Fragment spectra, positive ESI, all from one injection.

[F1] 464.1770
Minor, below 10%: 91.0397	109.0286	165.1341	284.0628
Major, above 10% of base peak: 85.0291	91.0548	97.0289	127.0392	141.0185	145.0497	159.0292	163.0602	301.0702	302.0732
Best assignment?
The ion is C19H30NO12+. Class: Organooxygen compounds. (p = 1.00). RT 3.5 min.
Annotated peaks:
- 302.0732: C8H16NO11+
- 301.0702: C16H13O6+
- 284.0628: C8H14NO10+
- 163.0602: C6H11O5+
- 159.0292: C6H7O5+
- 145.0497: C6H9O4+
- 141.0185: C6H5O4+
- 127.0392: C6H7O3+
- 109.0286: C6H5O2+
- 97.0289: C5H5O2+
- 91.0548: C7H7+
- 91.0397: C3H7O3+
- 85.0291: C4H5O2+

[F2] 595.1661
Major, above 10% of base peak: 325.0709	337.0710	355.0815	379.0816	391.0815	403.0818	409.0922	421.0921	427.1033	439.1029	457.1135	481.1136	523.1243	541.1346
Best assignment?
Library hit: Vicenin 2; C27H30O15; [M+H]+; c1(-c2ccc(O)cc2)cc(=O)c2c(O)c(C3OC(CO)C(O)C(O)C3O)c(O)c(C3OC(CO)C(O)C(O)C3O)c2o1. RT 3.8 min.
Annotated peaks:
- 541.1346: C27H25O12+ loss of 3 H2O
- 523.1243: C27H23O11+ loss of H8O4
- 481.1136: C25H21O10+
- 457.1135: C23H21O10+
- 427.1033: C22H19O9+
- 355.0815: C19H15O7+
- 337.0710: C19H13O6+
- 325.0709: C18H13O6+

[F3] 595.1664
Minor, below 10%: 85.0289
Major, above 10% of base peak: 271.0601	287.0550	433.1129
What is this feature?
The ion is C27H31O15+. Class: Flavonoids. (p = 1.00). RT 4.4 min.
Annotated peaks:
- 433.1129: C21H21O10+
- 287.0550: C15H11O6+
- 271.0601: C15H11O5+

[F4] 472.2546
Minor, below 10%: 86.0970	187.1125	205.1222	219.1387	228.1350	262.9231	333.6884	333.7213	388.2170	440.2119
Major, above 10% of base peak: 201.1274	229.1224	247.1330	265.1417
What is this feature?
Likely formula C23H34O9 ([M+NH4]+, ion C23H38NO9+). (p = 0.96). RT 4.6 min.
Annotated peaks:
- 247.1330: C15H19O3+
- 229.1224: C15H17O2+
- 219.1387: C14H19O2+
- 205.1222: C13H17O2+
- 201.1274: C14H17O+
- 187.1125: C13H15O+

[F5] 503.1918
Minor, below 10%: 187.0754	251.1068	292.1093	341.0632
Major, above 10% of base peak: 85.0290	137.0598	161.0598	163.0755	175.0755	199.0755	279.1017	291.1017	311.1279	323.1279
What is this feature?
The ion is C26H31O10+. (p = 1.00). RT 4.7 min.
Annotated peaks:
- 323.1279: C20H19O4+
- 311.1279: C19H19O4+
- 291.1017: C19H15O3+
- 279.1017: C18H15O3+
- 251.1068: C17H15O2+
- 199.0755: C13H11O2+
- 187.0754: C12H11O2+
- 175.0755: C11H11O2+
- 163.0755: C10H11O2+
- 161.0598: C10H9O2+
- 137.0598: C8H9O2+
- 85.0290: C4H5O2+

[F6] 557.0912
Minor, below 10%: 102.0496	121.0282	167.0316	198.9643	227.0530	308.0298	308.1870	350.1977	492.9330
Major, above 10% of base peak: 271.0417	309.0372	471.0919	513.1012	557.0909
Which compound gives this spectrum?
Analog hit: Quercetin 3-O-malonylglucoside | O=C(O)CC(=O)OCC1OC(Oc2c(-c3ccc(O)c(O)c3)oc3cc(O)cc(O)c3c2=O)C(O)C(O)C1O | [M+Na]+ | delta -15.9949 | -O. Likely C24H22O14, observed as [M+Na]+. The formula is firmer than the structure. RT 5.0 min.
Annotated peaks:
- 557.0909: C24H22NaO14+ precursor
- 513.1012: C23H22NaO12+ loss of CO2
- 309.0372: C15H10NaO6+
- 308.0298: C15H9NaO6+•
- 271.0417: C9H12NaO8+
- 227.0530: C8H12NaO6+
- 167.0316: C6H8NaO4+

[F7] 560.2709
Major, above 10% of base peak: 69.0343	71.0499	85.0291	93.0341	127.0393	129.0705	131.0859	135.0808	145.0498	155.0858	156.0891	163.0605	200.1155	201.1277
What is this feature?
Likely formula C26H38O12 ([M+NH4]+, ion C26H42NO12+). Class: Fatty Acyls. (p = 0.99). RT 5.0 min.
Candidates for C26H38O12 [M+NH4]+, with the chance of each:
- CC=CC#CC#CCC(C=CCCCO)OC1OC(CO)C(O)C(O)C1OC1OC(CO)C(O)C(O)C1O (10%)
- CC=CC#CC#CC=CC(CCCCO)OC1OC(CO)C(O)C(O)C1OC1OC(CO)C(O)C(O)C1O (8%)
- CC=CC#CC#CC=CCCC(CCO)OC1OC(CO)C(O)C(O)C1OC1OC(CO)C(O)C(O)C1O (6%)
- other (76%)
Annotated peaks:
- 201.1277: C14H17O+
- 163.0605: C6H11O5+
- 155.0858: C12H11+
- 145.0498: C6H9O4+
- 135.0808: C9H11O+
- 131.0859: C10H11+
- 129.0705: C10H9+
- 127.0393: C6H7O3+
- 93.0341: C6H5O+
- 85.0291: C4H5O2+
- 71.0499: C4H7O+
- 69.0343: C4H5O+

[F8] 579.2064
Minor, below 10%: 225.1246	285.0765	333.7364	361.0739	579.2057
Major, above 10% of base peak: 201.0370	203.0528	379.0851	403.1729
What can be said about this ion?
Likely formula C26H36O13 ([M+Na]+, ion C26H36NaO13+). (p = 0.92). RT 5.4 min.
Annotated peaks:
- 579.2057: C26H36NaO13+ precursor
- 403.1729: C20H28NaO7+
- 379.0851: C12H20NaO12+
- 285.0765: C16H13O5+
- 225.1246: C14H18NaO+
- 203.0528: C6H12NaO6+
- 201.0370: C6H10NaO6+

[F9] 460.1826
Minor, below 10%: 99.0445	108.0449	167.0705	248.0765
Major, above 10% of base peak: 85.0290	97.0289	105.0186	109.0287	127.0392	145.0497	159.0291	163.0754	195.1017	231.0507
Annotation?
Likely formula C20H26O11 ([M+NH4]+, ion C20H30NO11+). (p = 0.98). RT 5.5 min.
Candidates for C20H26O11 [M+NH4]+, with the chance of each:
- C=CCc1cc(OC)c(OC2OC(COC(=O)CC(=O)O)C(O)C(O)C2O)c(OC)c1 (in silico) (11%)
- other (89%)
Annotated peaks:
- 248.0765: C9H14NO7+
- 231.0507: C9H11O7+
- 195.1017: C11H15O3+
- 167.0705: C9H11O3+
- 163.0754: C10H11O2+
- 159.0291: C6H7O5+
- 145.0497: C6H9O4+
- 127.0392: C6H7O3+
- 109.0287: C6H5O2+
- 105.0186: C3H5O4+
- 99.0445: C5H7O2+
- 97.0289: C5H5O2+
- 85.0290: C4H5O2+

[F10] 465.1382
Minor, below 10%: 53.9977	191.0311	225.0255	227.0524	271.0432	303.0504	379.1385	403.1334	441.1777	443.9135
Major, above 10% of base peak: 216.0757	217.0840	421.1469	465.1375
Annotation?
Likely formula C20H26O11 ([M+Na]+, ion C20H26NaO11+). (p = 0.97). RT 5.5 min.
Candidates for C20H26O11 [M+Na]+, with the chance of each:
- CC=Cc1cc(OC)c(OC2OC(COC(=O)CC(=O)O)C(O)C(O)C2O)c(OC)c1 (in silico) (18%)
- other (82%)
Annotated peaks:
- 465.1375: C20H26NaO11+ precursor
- 421.1469: C19H26NaO9+ loss of CO2
- 271.0432: C9H12NaO8+
- 227.0524: C8H12NaO6+
- 217.0840: C11H14NaO3+
- 216.0757: C11H13NaO3+•

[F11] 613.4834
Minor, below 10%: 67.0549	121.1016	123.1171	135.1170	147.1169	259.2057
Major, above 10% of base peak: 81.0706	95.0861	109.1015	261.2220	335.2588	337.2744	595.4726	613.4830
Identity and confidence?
Likely formula C39H64O5 ([M+H]+, ion C39H65O5+). Class: Glycerolipids. (p = 0.98). RT 7.6 min.
Annotated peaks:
- 613.4830: C39H65O5+ precursor
- 595.4726: C39H63O4+ loss of H2O
- 337.2744: C21H37O3+
- 335.2588: C21H35O3+
- 261.2220: C18H29O+
- 259.2057: C18H27O+
- 147.1169: C11H15+
- 135.1170: C10H15+
- 123.1171: C9H15+
- 121.1016: C9H13+
- 109.1015: C8H13+
- 95.0861: C7H11+
- 81.0706: C6H9+
- 67.0549: C5H7+

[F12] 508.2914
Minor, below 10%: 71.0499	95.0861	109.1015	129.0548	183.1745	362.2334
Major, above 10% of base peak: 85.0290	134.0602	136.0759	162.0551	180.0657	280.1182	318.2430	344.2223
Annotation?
Likely formula C27H41NO8 ([M+H]+, ion C27H42NO8+). (p = 0.93). RT 7.7 min.
Candidates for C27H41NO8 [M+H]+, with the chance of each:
- CCCCCCCCCCCC(=O)NC(=Cc1ccc(OC2OC(C)C(O)C(O)C2O)cc1)C(=O)O (in silico) (19%)
- other (81%)
Annotated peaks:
- 362.2334: C21H32NO4+
- 344.2223: C21H30NO3+
- 318.2430: C20H32NO2+
- 280.1182: C14H18NO5+
- 183.1745: C12H23O+
- 180.0657: C9H10NO3+
- 162.0551: C9H8NO2+
- 136.0759: C8H10NO+
- 134.0602: C8H8NO+
- 129.0548: C6H9O3+
- 85.0290: C4H5O2+
- 71.0499: C4H7O+

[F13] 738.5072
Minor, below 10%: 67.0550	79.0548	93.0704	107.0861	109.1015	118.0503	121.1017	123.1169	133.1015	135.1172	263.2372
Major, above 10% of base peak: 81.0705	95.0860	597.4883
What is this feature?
[M+H]+ of PE 36:5, C41H72NO8P (rule-based lipid annotation). RT 7.9 min.
Annotated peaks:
- 597.4883: C39H65O4+
- 263.2372: C18H31O+
- 135.1172: C10H15+
- 133.1015: C10H13+
- 123.1169: C9H15+
- 121.1017: C9H13+
- 118.0503: C4H8NO3+
- 109.1015: C8H13+
- 107.0861: C8H11+
- 95.0860: C7H11+
- 93.0704: C7H9+
- 81.0705: C6H9+
- 79.0548: C6H7+
- 67.0550: C5H7+

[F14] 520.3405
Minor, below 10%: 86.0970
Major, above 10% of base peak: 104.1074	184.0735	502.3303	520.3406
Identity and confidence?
[M+H]+ of LPC 18:2, C26H50NO7P (rule-based lipid annotation). The chain is known only by its carbons and double bonds. RT 7.9 min.
Annotated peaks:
- 520.3406: C26H51NO7P+ precursor
- 502.3303: C26H49NO6P+ loss of H2O
- 184.0735: C5H15NO4P+
- 104.1074: C5H14NO+
- 86.0970: C5H12N+

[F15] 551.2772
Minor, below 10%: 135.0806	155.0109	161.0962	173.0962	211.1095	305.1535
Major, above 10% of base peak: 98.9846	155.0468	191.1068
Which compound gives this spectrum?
Likely formula C29H43O8P ([M+H]+, ion C29H44O8P+). (p = 0.91). RT 8.1 min.
Candidates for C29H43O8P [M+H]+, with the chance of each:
- CCCCOP(=O)(OCCCC)OCC(O)COc1ccc(C(C)(C)c2ccc(OCC3CO3)cc2)cc1 (in silico) (20%)
- other (80%)
Annotated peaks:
- 211.1095: C8H20O4P+
- 191.1068: C12H15O2+
- 173.0962: C12H13O+
- 155.0468: C4H12O4P+
- 135.0806: C9H11O+
- 98.9846: H4O4P+

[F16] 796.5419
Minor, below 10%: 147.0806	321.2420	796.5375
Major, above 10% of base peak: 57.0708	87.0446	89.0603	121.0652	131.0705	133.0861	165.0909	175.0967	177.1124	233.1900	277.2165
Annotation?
Likely formula C40H74O14 ([M+NH4]+, ion C40H78NO14+). (p = 0.98). RT 8.1 min.
Candidates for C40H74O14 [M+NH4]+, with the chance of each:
- Triton X-100.13, CC(C)(C)CC(C)(C)c1ccc(OCCOCCOCCOCCOCCOCCOCCOCCOCCOCCOCCOCCOCCO)cc1 (48%)
- CCCCCCCCc1ccc(OCCOCCOCCOCCOCCOCCOCCOCCOCCOCCOCCOCCOCCO)cc1 (15%)
- other (37%)
Annotated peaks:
- 796.5375: C40H78NO14+ precursor
- 321.2420: C20H33O3+
- 277.2165: C18H29O2+
- 233.1900: C16H25O+
- 177.1124: C8H17O4+
- 175.0967: C8H15O4+
- 165.0909: C10H13O2+
- 147.0806: C10H11O+
- 133.0861: C6H13O3+
- 131.0705: C6H11O3+
- 121.0652: C8H9O+
- 89.0603: C4H9O2+
- 87.0446: C4H7O2+
- 57.0708: C4H9+

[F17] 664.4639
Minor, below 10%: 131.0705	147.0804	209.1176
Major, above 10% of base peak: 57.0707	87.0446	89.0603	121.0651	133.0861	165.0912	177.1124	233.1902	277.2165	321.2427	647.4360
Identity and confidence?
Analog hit: Nonoxynol-9 | CCCCCCCCCc1ccc(OCCOCCOCCOCCOCCOCCOCCOCCOCCO)cc1 | [M+NH4]+ | delta +30.0106 | +CH2O. So [M+NH4]+ of C34H62O11. Treat the relationship as a lead only. RT 8.1 min.
Annotated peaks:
- 647.4360: C34H63O11+ loss of NH3
- 321.2427: C20H33O3+
- 277.2165: C18H29O2+
- 209.1176: C12H17O3+
- 177.1124: C8H17O4+
- 165.0912: C10H13O2+
- 147.0804: C10H11O+
- 133.0861: C6H13O3+
- 131.0705: C6H11O3+
- 121.0651: C8H9O+
- 89.0603: C4H9O2+
- 87.0446: C4H7O2+
- 57.0707: C4H9+

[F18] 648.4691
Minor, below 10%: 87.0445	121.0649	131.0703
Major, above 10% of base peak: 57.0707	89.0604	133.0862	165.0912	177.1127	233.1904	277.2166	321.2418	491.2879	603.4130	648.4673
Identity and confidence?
Likely formula C34H62O10 ([M+NH4]+, ion C34H66NO10+). Class: Benzene and substituted derivatives. (p = 0.95). RT 8.2 min.
Candidates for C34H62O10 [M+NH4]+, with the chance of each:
- CCOCCOCCOCCOCCOCCOCCOCCOCCOCCOc1ccc(C(C)(C)CC(C)(C)C)cc1 (in silico) (19%)
- other (81%)
Annotated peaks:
- 648.4673: C34H66NO10+ precursor
- 603.4130: C32H59O10+ loss of C2H7N
- 491.2879: C24H43O10+
- 321.2418: C20H33O3+
- 277.2166: C18H29O2+
- 233.1904: C16H25O+
- 165.0912: C10H13O2+
- 131.0703: C6H11O3+
- 121.0649: C8H9O+
- 87.0445: C4H7O2+
- 57.0707: C4H9+

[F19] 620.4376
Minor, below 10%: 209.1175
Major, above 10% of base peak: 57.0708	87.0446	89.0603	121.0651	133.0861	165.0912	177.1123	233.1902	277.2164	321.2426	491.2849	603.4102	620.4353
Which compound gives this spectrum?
Level 3: related to the [M+NH4]+ ion of Nonoxynol-9, CCCCCCCCCc1ccc(OCCOCCOCCOCCOCCOCCOCCOCCOCCO)cc1, with -CH2 (-14.0157 Da). That gives C32H58O10 ([M+NH4]+). Suggests one CH2 fewer (demethylated form or lower homolog). The formula is firmer than the structure. RT 8.2 min.
Annotated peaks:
- 620.4353: C32H62NO10+ precursor
- 603.4102: C32H59O10+ loss of NH3
- 491.2849: C24H43O10+
- 321.2426: C20H33O3+
- 277.2164: C18H29O2+
- 233.1902: C16H25O+
- 209.1175: C12H17O3+
- 177.1123: C8H17O4+
- 165.0912: C10H13O2+
- 133.0861: C6H13O3+
- 121.0651: C8H9O+
- 89.0603: C4H9O2+
- 87.0446: C4H7O2+
- 57.0708: C4H9+

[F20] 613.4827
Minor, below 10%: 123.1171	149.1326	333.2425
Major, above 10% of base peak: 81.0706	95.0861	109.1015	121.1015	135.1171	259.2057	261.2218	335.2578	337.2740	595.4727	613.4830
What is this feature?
Likely formula C39H64O5 ([M+H]+, ion C39H65O5+). Class: Glycerolipids. (p = 0.98). RT 8.4 min.
Annotated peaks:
- 613.4830: C39H65O5+ precursor
- 595.4727: C39H63O4+ loss of H2O
- 337.2740: C21H37O3+
- 335.2578: C21H35O3+
- 333.2425: C21H33O3+
- 261.2218: C18H29O+
- 259.2057: C18H27O+
- 149.1326: C11H17+
- 135.1171: C10H15+
- 123.1171: C9H15+
- 121.1015: C9H13+
- 109.1015: C8H13+
- 95.0861: C7H11+
- 81.0706: C6H9+

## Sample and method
Organism: Lobelia cardinalis
MS platform: Orbitrap Fusion
Material: flower
Setting: botanical garden, adult live plants
Title: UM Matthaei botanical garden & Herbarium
